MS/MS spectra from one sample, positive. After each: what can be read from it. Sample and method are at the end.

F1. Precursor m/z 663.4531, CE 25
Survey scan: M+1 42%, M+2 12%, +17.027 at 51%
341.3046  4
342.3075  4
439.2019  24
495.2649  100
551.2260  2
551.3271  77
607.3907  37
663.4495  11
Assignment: Neutral formula C42H63O4P ([M+H]+); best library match Tris(2,4-di-tert-butylphenyl)phosphate, SMILES CC(C)(C)c1ccc(OP(=O)(Oc2ccc(C(C)(C)C)cc2C(C)(C)C)Oc2ccc(C(C)(C)C)cc2C(C)(C)C)c(C(C)(C)C)c1. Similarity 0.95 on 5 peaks. Elutes at 0.3 min.
Peak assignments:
- m/z 495.2649 C30H40O4P+
- m/z 551.3271 C34H48O4P+
- m/z 607.3907 C38H56O4P+
- m/z 663.4495 C42H64O4P+ precursor

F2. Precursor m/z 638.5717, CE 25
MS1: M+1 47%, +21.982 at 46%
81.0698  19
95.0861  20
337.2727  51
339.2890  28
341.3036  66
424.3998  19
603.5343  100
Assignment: Level 3: DG 36:2 | C39H72O5 | [M+NH4]+. Sum composition; the individual chains are not resolved. Elutes at 0.3 min.
Peak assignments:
- m/z 81.0698 C6H9+
- m/z 95.0861 C7H11+
- m/z 339.2890 C21H39O3+
- m/z 603.5343 C39H71O4+

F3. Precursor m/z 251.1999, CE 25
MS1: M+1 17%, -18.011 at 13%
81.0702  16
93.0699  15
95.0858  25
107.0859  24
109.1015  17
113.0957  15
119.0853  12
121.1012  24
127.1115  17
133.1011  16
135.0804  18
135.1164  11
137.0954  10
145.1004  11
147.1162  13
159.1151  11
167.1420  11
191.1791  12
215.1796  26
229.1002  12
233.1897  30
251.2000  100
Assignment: Composition C16H27O2+; not identified further. Elutes at 0.2 min.
Peak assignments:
- m/z 81.0702 C6H9+
- m/z 93.0699 C7H9+
- m/z 95.0858 C7H11+
- m/z 107.0859 C8H11+
- m/z 109.1015 C8H13+
- m/z 113.0957 C7H13O+
- m/z 119.0853 C9H11+
- m/z 121.1012 C9H13+
- m/z 127.1115 C8H15O+
- m/z 133.1011 C10H13+
- m/z 135.0804 C9H11O+
- m/z 135.1164 C10H15+
- m/z 137.0954 C9H13O+
- m/z 147.1162 C11H15+
- m/z 191.1791 C14H23+
- m/z 215.1796 C16H23+
- m/z 233.1897 C16H25O+
- m/z 251.2000 C16H27O2+ precursor

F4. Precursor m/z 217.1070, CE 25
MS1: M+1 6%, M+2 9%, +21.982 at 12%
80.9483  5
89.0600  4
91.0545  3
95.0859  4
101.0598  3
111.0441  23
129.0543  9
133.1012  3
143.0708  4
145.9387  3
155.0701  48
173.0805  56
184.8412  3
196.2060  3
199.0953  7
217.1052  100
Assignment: Unknown. Elutes at 0.1 min.

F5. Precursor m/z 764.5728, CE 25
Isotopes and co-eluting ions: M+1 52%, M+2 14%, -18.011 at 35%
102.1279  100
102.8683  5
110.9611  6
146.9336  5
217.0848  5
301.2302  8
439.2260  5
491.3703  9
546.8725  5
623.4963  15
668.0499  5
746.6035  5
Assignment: Unknown. Elutes at 0.1 min.

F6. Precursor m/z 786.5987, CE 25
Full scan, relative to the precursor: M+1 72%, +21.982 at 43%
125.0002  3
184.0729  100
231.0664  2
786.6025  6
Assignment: Level 3: PC 36:2 | C44H84NO8P | [M+H]+. Only the total of carbons and double bonds is known. Elutes at 0.2 min.
Peak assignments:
- m/z 184.0729 C5H15NO4P+
- m/z 786.6025 C44H85NO8P+ precursor

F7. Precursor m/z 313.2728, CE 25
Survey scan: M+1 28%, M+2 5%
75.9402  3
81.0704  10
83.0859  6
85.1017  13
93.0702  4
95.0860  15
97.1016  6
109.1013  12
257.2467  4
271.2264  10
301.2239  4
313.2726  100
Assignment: Composition C19H37O3+; not identified further. Class: Glycerolipids. Elutes at 0.1 min.
Peak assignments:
- m/z 81.0704 C6H9+
- m/z 83.0859 C6H11+
- m/z 85.1017 C6H13+
- m/z 93.0702 C7H9+
- m/z 95.0860 C7H11+
- m/z 97.1016 C7H13+
- m/z 109.1013 C8H13+
- m/z 271.2264 C16H31O3+
- m/z 313.2726 C19H37O3+ precursor

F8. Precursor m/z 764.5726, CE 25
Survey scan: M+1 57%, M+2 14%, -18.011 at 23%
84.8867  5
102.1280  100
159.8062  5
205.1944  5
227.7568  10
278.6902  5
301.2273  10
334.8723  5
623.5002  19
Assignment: No annotation. Elutes at 0.2 min.

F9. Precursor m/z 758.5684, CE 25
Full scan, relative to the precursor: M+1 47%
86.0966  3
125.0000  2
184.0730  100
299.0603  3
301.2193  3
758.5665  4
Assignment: phosphatidylcholine; PC 34:2; C42H80NO8P; [M+H]+. Elutes at 0.3 min.
Peak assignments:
- m/z 184.0730 C5H15NO4P+
- m/z 758.5665 C42H81NO8P+ precursor

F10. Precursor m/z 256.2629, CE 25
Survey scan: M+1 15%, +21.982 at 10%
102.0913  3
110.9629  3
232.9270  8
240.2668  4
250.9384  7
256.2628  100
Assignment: No annotation. Elutes at 0.3 min.

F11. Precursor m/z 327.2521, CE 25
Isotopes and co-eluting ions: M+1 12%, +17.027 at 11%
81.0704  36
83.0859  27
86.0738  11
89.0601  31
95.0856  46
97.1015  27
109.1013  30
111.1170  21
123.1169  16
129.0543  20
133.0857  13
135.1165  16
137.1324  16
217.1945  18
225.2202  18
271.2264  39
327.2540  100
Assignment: Best ion formula, uncertain: C19H35O4+. Elutes at 0.2 min.
Peak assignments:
- m/z 81.0704 C6H9+
- m/z 83.0859 C6H11+
- m/z 95.0856 C7H11+
- m/z 97.1015 C7H13+
- m/z 109.1013 C8H13+
- m/z 111.1170 C8H15+
- m/z 123.1169 C9H15+
- m/z 129.0543 C6H9O3+
- m/z 135.1165 C10H15+
- m/z 137.1324 C10H17+
- m/z 271.2264 C16H31O3+
- m/z 327.2540 C19H35O4+ precursor

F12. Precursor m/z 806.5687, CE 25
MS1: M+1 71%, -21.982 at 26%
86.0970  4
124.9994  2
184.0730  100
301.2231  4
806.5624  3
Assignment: PC 38:6, C46H80NO8P, [M+H]+; phosphatidylcholine by its class-specific fragments. Only the total of carbons and double bonds is known. Elutes at 0.2 min.
Peak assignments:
- m/z 184.0730 C5H15NO4P+
- m/z 806.5624 C46H81NO8P+ precursor

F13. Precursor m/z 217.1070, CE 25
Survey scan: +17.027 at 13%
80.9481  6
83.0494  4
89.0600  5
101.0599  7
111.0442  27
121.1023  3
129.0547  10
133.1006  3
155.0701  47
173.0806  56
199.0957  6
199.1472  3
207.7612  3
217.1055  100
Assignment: No annotation. Elutes at 0.2 min.

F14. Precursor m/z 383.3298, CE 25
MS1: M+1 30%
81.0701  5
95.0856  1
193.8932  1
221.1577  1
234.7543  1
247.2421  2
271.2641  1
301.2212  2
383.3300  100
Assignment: Composition C27H43O+; not identified further. Elutes at 0.3 min.
Possible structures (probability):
- 3,5-cholestadien-7-one, CC(C)CCCC(C)C1CCC2C3C(=O)C=C4C=CCCC4(C)C3CCC12C as [M+H]+ 23%
- CC(C)CCCC(C)C1CCC2C3C(C=O)=C4C=CCCC4(C)C3CCC12C as [M+H]+ 9%
- 7-Oxocholesterol, CC(C)CCCC(C)C1CCC2C3C(=O)C=C4CC(O)CCC4(C)C3CCC12C as [M+H-H2O]+ 5%
- other 63%
Peak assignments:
- m/z 81.0701 C6H9+
- m/z 95.0856 C7H11+
- m/z 247.2421 C18H31+
- m/z 383.3300 C27H43O+ precursor

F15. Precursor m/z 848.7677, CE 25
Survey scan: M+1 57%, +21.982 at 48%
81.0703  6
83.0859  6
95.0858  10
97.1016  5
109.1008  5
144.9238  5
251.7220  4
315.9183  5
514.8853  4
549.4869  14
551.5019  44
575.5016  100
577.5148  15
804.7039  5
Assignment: [M+NH4]+ of TG 50:2, C53H98O6 (rule-based lipid annotation). Only the total of carbons and double bonds is known. Elutes at 0.2 min.
Peak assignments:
- m/z 81.0703 C6H9+
- m/z 83.0859 C6H11+
- m/z 95.0858 C7H11+
- m/z 97.1016 C7H13+
- m/z 109.1008 C8H13+
- m/z 549.4869 C35H65O4+

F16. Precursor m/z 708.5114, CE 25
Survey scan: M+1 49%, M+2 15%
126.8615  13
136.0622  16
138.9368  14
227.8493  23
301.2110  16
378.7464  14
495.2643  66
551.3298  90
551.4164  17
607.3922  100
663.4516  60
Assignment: Unassigned. Elutes at 0.3 min.

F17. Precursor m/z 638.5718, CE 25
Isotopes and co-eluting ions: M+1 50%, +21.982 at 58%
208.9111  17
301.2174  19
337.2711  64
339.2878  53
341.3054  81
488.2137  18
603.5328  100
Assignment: Level 3: DG 36:2 | C39H72O5 | [M+NH4]+. Elutes at 0.1 min.
Peak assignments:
- m/z 301.2174 C20H29O2+
- m/z 341.3054 C21H41O3+

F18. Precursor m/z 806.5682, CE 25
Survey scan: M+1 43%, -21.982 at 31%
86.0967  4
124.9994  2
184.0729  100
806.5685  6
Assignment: PC 38:6, C46H80NO8P, [M+H]+; phosphatidylcholine by its class-specific fragments. Elutes at 0.3 min.
Peak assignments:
- m/z 86.0967 C5H12N+
- m/z 184.0729 C5H15NO4P+
- m/z 806.5685 C46H81NO8P+ precursor

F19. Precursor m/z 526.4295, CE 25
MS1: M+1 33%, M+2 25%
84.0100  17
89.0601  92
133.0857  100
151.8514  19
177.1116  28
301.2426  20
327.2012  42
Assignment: C27H60NO8+; most likely C27H56O8 as [M+NH4]+. No structure assigned. Class: Organooxygen compounds. Elutes at 0.1 min.
Possible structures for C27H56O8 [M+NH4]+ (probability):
- CCCCCCCCCCCCCOCCOCCOCCOCCOCCOCCOCCO 19%
- CCCCCCCCCCCC(C)OCCOCCOCCOCCOCCOCCOCCO (in silico) 10%
- other 71%
Peak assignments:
- m/z 327.2012 C14H31O8+

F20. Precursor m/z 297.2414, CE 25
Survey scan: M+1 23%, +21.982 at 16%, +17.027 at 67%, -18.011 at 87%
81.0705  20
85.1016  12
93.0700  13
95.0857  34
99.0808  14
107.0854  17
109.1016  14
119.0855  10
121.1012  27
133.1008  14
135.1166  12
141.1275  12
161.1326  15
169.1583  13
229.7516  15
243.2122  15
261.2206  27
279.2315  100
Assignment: Composition C18H33O3+; not identified further. Elutes at 0.2 min.
Peak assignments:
- m/z 81.0705 C6H9+
- m/z 85.1016 C6H13+
- m/z 93.0700 C7H9+
- m/z 95.0857 C7H11+
- m/z 99.0808 C6H11O+
- m/z 107.0854 C8H11+
- m/z 109.1016 C8H13+
- m/z 119.0855 C9H11+
- m/z 121.1012 C9H13+
- m/z 133.1008 C10H13+
- m/z 135.1166 C10H15+
- m/z 141.1275 C9H17O+
- m/z 161.1326 C12H17+
- m/z 169.1583 C11H21O+
- m/z 243.2122 C18H27+
- m/z 261.2206 C18H29O+
- m/z 279.2315 C18H31O2+

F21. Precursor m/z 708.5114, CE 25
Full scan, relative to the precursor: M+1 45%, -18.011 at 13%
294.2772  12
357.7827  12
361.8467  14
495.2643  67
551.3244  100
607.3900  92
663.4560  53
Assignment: Unassigned. Elutes at 0.1 min.

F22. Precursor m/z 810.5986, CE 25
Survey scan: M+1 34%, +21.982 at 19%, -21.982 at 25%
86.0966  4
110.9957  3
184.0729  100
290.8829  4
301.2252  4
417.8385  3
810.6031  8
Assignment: PC 38:4, C46H84NO8P, [M+H]+; phosphatidylcholine by its class-specific fragments. Only the total of carbons and double bonds is known. Elutes at 0.3 min.
Peak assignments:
- m/z 86.0966 C5H12N+
- m/z 184.0729 C5H15NO4P+
- m/z 810.6031 C46H85NO8P+ precursor

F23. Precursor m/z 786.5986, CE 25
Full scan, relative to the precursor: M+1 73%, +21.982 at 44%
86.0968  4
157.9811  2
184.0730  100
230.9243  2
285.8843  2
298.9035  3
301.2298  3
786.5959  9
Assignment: Fragments are those of a phosphatidylcholine. Mass fits PC 36:2, C44H84NO8P, as [M+H]+. Elutes at 0.1 min.
Peak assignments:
- m/z 86.0968 C5H12N+
- m/z 184.0730 C5H15NO4P+
- m/z 786.5959 C44H85NO8P+ precursor

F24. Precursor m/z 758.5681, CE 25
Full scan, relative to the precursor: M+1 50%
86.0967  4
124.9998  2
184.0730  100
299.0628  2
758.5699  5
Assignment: phosphatidylcholine; PC 34:2; C42H80NO8P; [M+H]+. Elutes at 0.2 min.
Peak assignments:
- m/z 184.0730 C5H15NO4P+
- m/z 758.5699 C42H81NO8P+ precursor

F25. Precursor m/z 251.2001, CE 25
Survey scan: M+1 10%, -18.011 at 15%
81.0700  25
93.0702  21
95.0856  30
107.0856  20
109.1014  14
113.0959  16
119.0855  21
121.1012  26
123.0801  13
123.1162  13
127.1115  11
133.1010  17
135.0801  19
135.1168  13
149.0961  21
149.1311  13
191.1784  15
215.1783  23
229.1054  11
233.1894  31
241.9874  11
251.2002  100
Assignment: Composition C16H27O2+; not identified further. Elutes at 0.3 min.
Peak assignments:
- m/z 81.0700 C6H9+
- m/z 93.0702 C7H9+
- m/z 95.0856 C7H11+
- m/z 107.0856 C8H11+
- m/z 109.1014 C8H13+
- m/z 113.0959 C7H13O+
- m/z 119.0855 C9H11+
- m/z 121.1012 C9H13+
- m/z 123.0801 C8H11O+
- m/z 123.1162 C9H15+
- m/z 127.1115 C8H15O+
- m/z 133.1010 C10H13+
- m/z 135.0801 C9H11O+
- m/z 135.1168 C10H15+
- m/z 149.0961 C10H13O+
- m/z 233.1894 C16H25O+
- m/z 251.2002 C16H27O2+ precursor

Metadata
Source: Mus musculus
Acquired on: Thermo Q Exactive Plus Orbitrap
Sample: method: positive mode, reversed phase C18; genotype: wild type; treatment: 24 h fasting, no NAC; material: liver
Data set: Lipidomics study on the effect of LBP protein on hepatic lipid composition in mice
